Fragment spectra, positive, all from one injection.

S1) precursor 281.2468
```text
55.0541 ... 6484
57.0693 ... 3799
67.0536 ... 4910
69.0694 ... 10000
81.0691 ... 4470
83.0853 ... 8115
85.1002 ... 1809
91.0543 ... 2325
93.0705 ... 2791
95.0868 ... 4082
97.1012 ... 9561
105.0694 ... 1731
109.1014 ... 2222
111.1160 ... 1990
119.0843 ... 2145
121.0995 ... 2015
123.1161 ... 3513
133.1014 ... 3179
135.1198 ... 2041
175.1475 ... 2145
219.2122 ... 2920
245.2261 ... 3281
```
Ion formula C18H33O2+; adduct and structure open. Likely class: Fatty Acyls. Confidence 1.00. RT 987 s.
Peaks: 55.0541 = C4H7+; 57.0693 = C4H9+; 67.0536 = C5H7+; 69.0694 = C5H9+; 81.0691 = C6H9+; 83.0853 = C6H11+; 91.0543 = C7H7+; 93.0705 = C7H9+; 97.1012 = C7H13+; 105.0694 = C8H9+; 109.1014 = C8H13+; 111.1160 = C8H15+; 123.1161 = C9H15+; 133.1014 = C10H13+; 245.2261 = C18H29+

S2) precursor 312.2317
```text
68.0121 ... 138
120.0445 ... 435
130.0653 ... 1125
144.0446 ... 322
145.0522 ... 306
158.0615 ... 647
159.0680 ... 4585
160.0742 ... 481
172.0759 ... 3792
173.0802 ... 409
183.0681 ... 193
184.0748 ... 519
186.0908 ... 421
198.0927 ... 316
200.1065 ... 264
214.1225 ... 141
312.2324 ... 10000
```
Ion C21H30NO+, likely [M+H]+ of C21H29NO; structure open. Likely class: Quinolines and derivatives. Confidence 0.94. RT 987 s.
Peaks: 120.0445 = C7H6NO+; 130.0653 = C9H8N+; 144.0446 = C9H6NO+; 159.0680 = C10H9NO+•; 172.0759 = C11H10NO+; 186.0908 = C12H12NO+; 200.1065 = C13H14NO+; 312.2324 = precursor
Chance of each structure for C21H29NO [M+H]+: 2-(3'-(2'-hexylcyclopropyl)propyl)-4-hydroxyquinoline, CCCCCCC1CC1CCCc1cc(=O)c2ccccc2[nH]1, p=0.08; CCCCCCCCCC=CCc1cc(=O)c2ccccc2[nH]1 (in silico), p=0.07; other, p=0.85

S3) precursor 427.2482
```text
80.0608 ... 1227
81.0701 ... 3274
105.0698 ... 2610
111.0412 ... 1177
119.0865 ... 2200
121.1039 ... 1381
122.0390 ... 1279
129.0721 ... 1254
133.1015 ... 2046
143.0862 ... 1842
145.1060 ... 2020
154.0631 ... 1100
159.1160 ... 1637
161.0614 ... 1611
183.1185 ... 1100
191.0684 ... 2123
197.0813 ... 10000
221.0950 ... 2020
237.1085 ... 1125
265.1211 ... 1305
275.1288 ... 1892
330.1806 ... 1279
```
Ion formula C26H35O5+; adduct and structure open. Confidence 0.98. RT 991 s.
Peaks: 81.0701 = C6H9+; 105.0698 = C8H9+; 119.0865 = C9H11+; 133.1015 = C10H13+; 143.0862 = C11H11+; 154.0631 = C8H10O3+•; 159.1160 = C12H15+; 197.0813 = C10H13O4+; 275.1288 = C16H19O4+
Chance of each structure for C26H36O6 [M+H-H2O]+: Bufotalin, CC(=O)OC1CC2(O)C3CCC4CC(O)CCC4(C)C3CCC2(C)C1c1ccc(=O)oc1, p=0.26; other, p=0.74

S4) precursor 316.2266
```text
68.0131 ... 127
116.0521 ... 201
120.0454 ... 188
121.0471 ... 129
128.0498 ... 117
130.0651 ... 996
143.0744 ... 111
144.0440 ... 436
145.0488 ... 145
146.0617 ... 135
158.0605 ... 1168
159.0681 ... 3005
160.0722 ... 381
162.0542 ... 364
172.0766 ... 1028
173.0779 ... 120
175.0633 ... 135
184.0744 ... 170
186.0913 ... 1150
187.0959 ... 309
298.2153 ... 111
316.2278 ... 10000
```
Ion C20H30NO2+, likely [M+H]+ of C20H29NO2; structure open. Likely class: Quinolines and derivatives. Confidence 0.98. RT 999 s.
Peaks: 68.0131 = C3H2NO+; 120.0454 = C7H6NO+; 130.0651 = C9H8N+; 144.0440 = C9H6NO+; 158.0605 = C10H8NO+; 159.0681 = C10H9NO+•; 162.0542 = C9H8NO2+; 172.0766 = C11H10NO+; 186.0913 = C12H12NO+; 316.2278 = precursor
Chance of each structure for C20H29NO2 [M+H]+: 1-hydroxy-2-undecylquinolin-4-one, CCCCCCCCCCCc1cc(=O)c2ccccc2n1O, p=0.46; other, p=0.54

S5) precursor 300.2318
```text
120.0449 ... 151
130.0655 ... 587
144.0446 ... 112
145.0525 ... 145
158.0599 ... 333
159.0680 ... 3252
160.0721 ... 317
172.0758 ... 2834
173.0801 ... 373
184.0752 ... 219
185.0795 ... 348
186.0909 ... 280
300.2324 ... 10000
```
Ion formula C20H30NO+; adduct and structure open. Likely class: Quinolines and derivatives. Confidence 1.00. RT 1003 s.
Peaks: 120.0449 = C7H6NO+; 130.0655 = C9H8N+; 158.0599 = C10H8NO+; 159.0680 = C10H9NO+•; 172.0758 = C11H10NO+; 186.0909 = C12H12NO+; 300.2324 = precursor

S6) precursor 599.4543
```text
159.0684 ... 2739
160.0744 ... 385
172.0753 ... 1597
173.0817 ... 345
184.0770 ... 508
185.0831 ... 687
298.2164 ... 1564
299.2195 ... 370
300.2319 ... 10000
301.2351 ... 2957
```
Ion formula C40H59N2O2+; adduct and structure open. Likely class: Quinolines and derivatives. Confidence 0.95. RT 1004 s.
Peaks: 159.0684 = C10H9NO+•; 172.0753 = C11H10NO+; 298.2164 = C20H28NO+; 300.2319 = C20H30NO+

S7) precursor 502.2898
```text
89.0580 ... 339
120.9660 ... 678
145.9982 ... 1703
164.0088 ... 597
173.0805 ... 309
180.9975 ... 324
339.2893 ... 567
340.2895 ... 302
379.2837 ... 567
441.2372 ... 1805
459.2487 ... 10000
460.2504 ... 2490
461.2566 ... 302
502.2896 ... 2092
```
Ion C23H46NNaO7P+, likely [M+Na]+ of C23H46NO7P; structure open. Likely class: Glycerophospholipids. Confidence 0.96. RT 1024 s.
Peaks: 145.9982 = C2H6NNaO3P+; 164.0088 = C2H8NNaO4P+; 339.2893 = C21H39O3+; 379.2837 = C21H40NaO4+; 441.2372 = C21H39NaO6P+; 459.2487 = C21H41NaO7P+; 502.2896 = precursor

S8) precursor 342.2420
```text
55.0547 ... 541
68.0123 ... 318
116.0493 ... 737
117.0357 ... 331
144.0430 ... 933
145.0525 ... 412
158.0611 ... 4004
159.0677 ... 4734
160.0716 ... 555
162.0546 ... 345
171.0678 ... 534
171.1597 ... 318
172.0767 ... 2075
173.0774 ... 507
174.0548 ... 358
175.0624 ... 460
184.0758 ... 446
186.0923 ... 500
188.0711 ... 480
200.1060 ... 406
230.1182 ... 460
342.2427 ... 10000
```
Ion C22H32NO2+, likely [M+H]+ of C22H31NO2; structure open. Likely class: Quinolines and derivatives. Confidence 0.92. RT 1025 s.
Peaks: 55.0547 = C4H7+; 68.0123 = C3H2NO+; 116.0493 = C8H6N+; 158.0611 = C10H8NO+; 159.0677 = C10H9NO+•; 162.0546 = C9H8NO2+; 171.0678 = C11H9NO+•; 172.0767 = C11H10NO+; 174.0548 = C10H8NO2+; 184.0758 = C12H10NO+; 186.0923 = C12H12NO+; 188.0711 = C11H10NO2+; 230.1182 = C14H16NO2+; 342.2427 = precursor

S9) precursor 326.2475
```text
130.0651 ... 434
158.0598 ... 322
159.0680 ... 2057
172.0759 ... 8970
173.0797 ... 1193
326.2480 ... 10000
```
Ion C22H32NO+, likely [M+H]+ of C22H31NO; structure open. Likely class: Quinolines and derivatives. Confidence 0.95. RT 1029 s.
Peaks: 130.0651 = C9H8N+; 159.0680 = C10H9NO+•; 172.0759 = C11H10NO+; 326.2480 = precursor
Chance of each structure for C22H31NO [M+H]+: 2-[(E)-tridec-4-enyl]-1H-quinolin-4-one, CCCCCCCCC=CCCCc1cc(=O)c2ccccc2[nH]1, p=0.30; other, p=0.70

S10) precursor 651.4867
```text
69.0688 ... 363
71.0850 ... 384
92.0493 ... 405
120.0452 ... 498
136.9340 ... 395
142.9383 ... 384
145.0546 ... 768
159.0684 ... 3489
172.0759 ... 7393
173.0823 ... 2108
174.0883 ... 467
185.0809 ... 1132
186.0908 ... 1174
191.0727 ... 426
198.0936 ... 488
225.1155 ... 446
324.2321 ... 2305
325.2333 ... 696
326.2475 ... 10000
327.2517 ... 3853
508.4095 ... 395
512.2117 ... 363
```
Ion formula C44H63N2O2+; adduct and structure open. Confidence 0.91. RT 1031 s.
Peaks: 92.0493 = C6H6N+; 120.0452 = C7H6NO+; 159.0684 = C10H9NO+•; 172.0759 = C11H10NO+; 186.0908 = C12H12NO+; 324.2321 = C22H30NO+; 326.2475 = C22H32NO+

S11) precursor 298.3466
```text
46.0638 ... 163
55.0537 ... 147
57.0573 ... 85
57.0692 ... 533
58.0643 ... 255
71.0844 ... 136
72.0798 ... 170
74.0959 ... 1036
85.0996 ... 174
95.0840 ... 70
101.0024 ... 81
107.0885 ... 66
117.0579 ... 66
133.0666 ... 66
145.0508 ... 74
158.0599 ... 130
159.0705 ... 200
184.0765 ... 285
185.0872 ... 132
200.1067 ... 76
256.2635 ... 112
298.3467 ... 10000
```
Ion formula C20H44N+; adduct and structure open. Likely class: Organonitrogen compounds. Confidence 1.00. RT 1036 s.
Peaks: 55.0537 = C4H7+; 57.0692 = C4H9+; 58.0643 = C3H8N+; 74.0959 = C4H12N+; 298.3467 = precursor

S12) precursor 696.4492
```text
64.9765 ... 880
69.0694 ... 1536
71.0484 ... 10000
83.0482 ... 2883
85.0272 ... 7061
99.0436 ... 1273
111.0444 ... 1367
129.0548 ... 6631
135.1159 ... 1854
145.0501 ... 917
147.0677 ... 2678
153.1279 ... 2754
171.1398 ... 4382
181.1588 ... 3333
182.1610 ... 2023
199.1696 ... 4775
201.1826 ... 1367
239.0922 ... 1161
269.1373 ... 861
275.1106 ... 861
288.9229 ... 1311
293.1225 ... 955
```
Ion formula C34H66NO13+; adduct and structure open. Confidence 0.99. RT 1052 s.
Peaks: 69.0694 = C5H9+; 71.0484 = C4H7O+; 83.0482 = C5H7O+; 99.0436 = C5H7O2+; 111.0444 = C6H7O2+; 129.0548 = C6H9O3+; 145.0501 = C6H9O4+; 153.1279 = C10H17O+; 181.1588 = C12H21O+; 199.1696 = C12H23O2+; 239.0922 = C12H15O5+; 293.1225 = C12H21O8+

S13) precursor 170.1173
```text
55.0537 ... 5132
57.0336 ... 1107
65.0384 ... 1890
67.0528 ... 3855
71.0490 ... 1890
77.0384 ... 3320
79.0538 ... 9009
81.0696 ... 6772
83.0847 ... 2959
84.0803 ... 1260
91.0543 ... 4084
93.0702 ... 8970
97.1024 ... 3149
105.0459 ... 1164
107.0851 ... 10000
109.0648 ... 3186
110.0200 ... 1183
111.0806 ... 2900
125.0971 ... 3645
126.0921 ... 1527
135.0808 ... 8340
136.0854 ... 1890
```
Ion formula C9H16NO2+; adduct and structure open. Confidence 1.00. RT 1057 s.
Peaks: 55.0537 = C4H7+; 57.0336 = C3H5O+; 65.0384 = C5H5+; 71.0490 = C4H7O+; 77.0384 = C6H5+; 79.0538 = C6H7+; 81.0696 = C6H9+; 83.0847 = C6H11+; 84.0803 = C5H10N+; 91.0543 = C7H7+; 93.0702 = C7H9+; 107.0851 = C8H11+; 109.0648 = C7H9O+; 111.0806 = C7H11O+; 125.0971 = C8H13O+; 126.0921 = C7H12NO+; 135.0808 = C9H11O+

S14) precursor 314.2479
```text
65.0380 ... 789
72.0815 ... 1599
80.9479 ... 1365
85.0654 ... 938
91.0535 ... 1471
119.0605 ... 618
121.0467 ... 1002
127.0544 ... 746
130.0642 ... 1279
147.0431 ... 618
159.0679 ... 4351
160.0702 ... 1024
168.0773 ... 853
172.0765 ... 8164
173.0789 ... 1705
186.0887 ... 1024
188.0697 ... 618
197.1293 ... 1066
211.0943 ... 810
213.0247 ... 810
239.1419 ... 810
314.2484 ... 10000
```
Ion C21H32NO+, likely [M+H]+ of C21H31NO; structure open. Likely class: Quinolines and derivatives. Confidence 0.96. RT 1059 s.
Peaks: 65.0380 = C5H5+; 72.0815 = C4H10N+; 85.0654 = C5H9O+; 91.0535 = C7H7+; 127.0544 = C10H7+; 159.0679 = C10H9NO+•; 172.0765 = C11H10NO+; 314.2484 = precursor
Chance of each structure for C21H31NO [M+H]+: 2-Dodecyl-1H-quinolin-4-one, CCCCCCCCCCCCc1cc(=O)c2ccccc2[nH]1, p=0.43; 6-dodecylquinolin-8-ol, CCCCCCCCCCCCc1cc(O)c2ncccc2c1, p=0.03; other, p=0.54

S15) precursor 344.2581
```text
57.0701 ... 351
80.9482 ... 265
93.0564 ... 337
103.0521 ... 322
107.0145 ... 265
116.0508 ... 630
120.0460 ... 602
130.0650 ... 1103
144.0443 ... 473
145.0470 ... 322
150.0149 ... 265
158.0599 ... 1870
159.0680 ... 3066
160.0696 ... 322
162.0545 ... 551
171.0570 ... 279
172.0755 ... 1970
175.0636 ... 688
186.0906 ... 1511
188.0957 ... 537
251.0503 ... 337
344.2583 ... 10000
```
Ion C22H34NO2+, likely [M+H]+ of C22H33NO2; structure open. Likely class: Quinolines and derivatives. Confidence 0.95. RT 1103 s.
Peaks: 57.0701 = C4H9+; 93.0564 = C6H7N+•; 130.0650 = C9H8N+; 144.0443 = C9H6NO+; 158.0599 = C10H8NO+; 159.0680 = C10H9NO+•; 162.0545 = C9H8NO2+; 172.0755 = C11H10NO+; 175.0636 = C10H9NO2+•; 186.0906 = C12H12NO+; 344.2583 = precursor
Chance of each structure for C22H33NO2 [M+H]+: 1-hydroxy-2-tridecylquinolin-4-one, CCCCCCCCCCCCCc1cc(=O)c2ccccc2n1O, p=0.46; 2-dodecyl-1-hydroxy-3-methylquinolin-4-one, CCCCCCCCCCCCc1c(C)c(=O)c2ccccc2n1O, p=0.13; 3-dodecyl-1-hydroxy-2-methylquinolin-4-one, CCCCCCCCCCCCc1c(C)n(O)c2ccccc2c1=O, p=0.04; other, p=0.37

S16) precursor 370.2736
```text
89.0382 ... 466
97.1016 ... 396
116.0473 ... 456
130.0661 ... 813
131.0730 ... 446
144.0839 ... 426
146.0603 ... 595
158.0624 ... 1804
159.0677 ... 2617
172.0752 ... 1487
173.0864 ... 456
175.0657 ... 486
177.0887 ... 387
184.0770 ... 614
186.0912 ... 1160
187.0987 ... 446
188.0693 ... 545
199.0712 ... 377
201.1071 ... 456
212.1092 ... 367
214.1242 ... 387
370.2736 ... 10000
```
Ion formula C24H36NO2+; adduct and structure open. Confidence 0.98. RT 1120 s.
Peaks: 89.0382 = C7H5+; 97.1016 = C7H13+; 130.0661 = C9H8N+; 131.0730 = C9H9N+•; 146.0603 = C9H8NO+; 159.0677 = C10H9NO+•; 172.0752 = C11H10NO+; 186.0912 = C12H12NO+; 187.0987 = C12H13NO+•; 370.2736 = precursor

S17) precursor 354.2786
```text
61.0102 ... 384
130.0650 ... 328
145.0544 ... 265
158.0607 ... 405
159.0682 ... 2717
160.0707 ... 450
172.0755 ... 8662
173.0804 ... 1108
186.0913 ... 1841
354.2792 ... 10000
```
Ion C24H36NO+, likely [M+H]+ of C24H35NO; structure open. Likely class: Quinolines and derivatives. Confidence 0.98. RT 1130 s.
Peaks: 158.0607 = C10H8NO+; 159.0682 = C10H9NO+•; 172.0755 = C11H10NO+; 186.0913 = C12H12NO+; 354.2792 = precursor
Chance of each structure for C24H35NO [M+H]+: CCCCCCCCC=CCCCCCc1cc(=O)c2ccccc2[nH]1 (in silico), p=0.12; other, p=0.88

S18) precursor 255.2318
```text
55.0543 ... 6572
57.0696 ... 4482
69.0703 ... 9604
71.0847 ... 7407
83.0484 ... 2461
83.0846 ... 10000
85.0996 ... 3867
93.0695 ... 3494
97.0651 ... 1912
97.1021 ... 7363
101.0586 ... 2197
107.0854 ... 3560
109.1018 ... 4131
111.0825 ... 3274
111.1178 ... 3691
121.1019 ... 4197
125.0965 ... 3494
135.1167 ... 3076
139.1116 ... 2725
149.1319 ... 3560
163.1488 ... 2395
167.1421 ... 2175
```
Ion formula C16H31O2+; adduct and structure open. Likely class: Fatty Acyls. Confidence 1.00. RT 1131 s.
Peaks: 55.0543 = C4H7+; 57.0696 = C4H9+; 69.0703 = C5H9+; 71.0847 = C5H11+; 83.0484 = C5H7O+; 83.0846 = C6H11+; 93.0695 = C7H9+; 97.0651 = C6H9O+; 97.1021 = C7H13+; 107.0854 = C8H11+; 109.1018 = C8H13+; 111.1178 = C8H15+; 121.1019 = C9H13+; 125.0965 = C8H13O+; 135.1167 = C10H15+; 139.1116 = C9H15O+

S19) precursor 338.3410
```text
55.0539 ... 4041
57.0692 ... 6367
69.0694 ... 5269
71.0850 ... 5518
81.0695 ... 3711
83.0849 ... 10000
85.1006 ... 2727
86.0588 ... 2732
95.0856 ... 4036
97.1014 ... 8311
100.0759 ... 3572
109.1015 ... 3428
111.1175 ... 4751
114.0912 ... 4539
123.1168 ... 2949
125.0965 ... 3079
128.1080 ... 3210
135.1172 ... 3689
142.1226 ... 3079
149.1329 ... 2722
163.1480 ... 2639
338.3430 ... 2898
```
Lipid FA 22:1 amide (C22H43NO, [M+H]+), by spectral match. (fatty acid amide). RT 1331 s.
Peaks: 55.0539 = C4H7+; 57.0692 = C4H9+; 69.0694 = C5H9+; 71.0850 = C5H11+; 81.0695 = C6H9+; 83.0849 = C6H11+; 85.1006 = C6H13+; 95.0856 = C7H11+; 97.1014 = C7H13+; 100.0759 = C5H10NO+; 109.1015 = C8H13+; 111.1175 = C8H15+; 114.0912 = C6H12NO+; 123.1168 = C9H15+; 125.0965 = C8H13O+; 128.1080 = C7H14NO+; 135.1172 = C10H15+; 142.1226 = C8H16NO+; 149.1329 = C11H17+; 163.1480 = C12H19+; 338.3430 = precursor

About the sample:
Organism or sample type: Pseudomonas aeruginosa
MS platform: timsTOF Pro
Study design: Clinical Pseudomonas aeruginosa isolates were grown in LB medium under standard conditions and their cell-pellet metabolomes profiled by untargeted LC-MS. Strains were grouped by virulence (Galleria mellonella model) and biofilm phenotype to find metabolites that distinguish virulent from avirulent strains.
This injection: medium: LB medium; time: grown to OD600 about 2; material: bacterial cell pellet; method: reversed-phase C18 LC-MS, ESI positive, timsTOF Pro; strain: isolate ZG8038581181; extract: methanol
Dataset: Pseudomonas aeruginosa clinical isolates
